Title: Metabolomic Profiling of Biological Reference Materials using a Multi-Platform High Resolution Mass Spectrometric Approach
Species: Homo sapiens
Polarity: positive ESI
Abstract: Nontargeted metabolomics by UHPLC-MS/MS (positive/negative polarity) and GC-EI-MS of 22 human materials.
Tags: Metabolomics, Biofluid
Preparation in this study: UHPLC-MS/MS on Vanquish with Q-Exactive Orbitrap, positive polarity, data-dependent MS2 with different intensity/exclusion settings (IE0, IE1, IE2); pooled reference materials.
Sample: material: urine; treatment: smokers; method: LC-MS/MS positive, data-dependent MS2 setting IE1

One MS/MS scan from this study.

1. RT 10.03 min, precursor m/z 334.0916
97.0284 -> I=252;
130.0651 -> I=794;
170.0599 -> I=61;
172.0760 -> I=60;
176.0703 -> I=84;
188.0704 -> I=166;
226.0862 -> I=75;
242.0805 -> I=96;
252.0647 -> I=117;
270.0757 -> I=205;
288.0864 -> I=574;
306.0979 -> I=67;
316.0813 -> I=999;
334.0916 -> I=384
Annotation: The ion is C16H16NO7+.
Fragment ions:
- 97.0284 C5H5O2+
- 130.0651 C9H8N+
- 170.0599 C11H8NO+ (loss of C5H8O6)
- 172.0760 C11H10NO+ (loss of C5H6O6)
- 176.0703 C10H10NO2+ (loss of C6H6O5)
- 188.0704 C11H10NO2+ (loss of C5H6O5)
- 226.0862 C14H12NO2+ (loss of C2H4O5)
- 242.0805 C14H12NO3+ (loss of C2H4O4)
- 252.0647 C15H10NO3+ (loss of CH6O4)
- 270.0757 C15H12NO4+ (loss of CH2O2 + H2O)
- 288.0864 C15H14NO5+ (loss of CH2O2)
- 306.0979 C15H16NO6+ (loss of CO)
- 316.0813 C16H14NO6+ (loss of H2O)
- 334.0916 C16H16NO7+ precursor
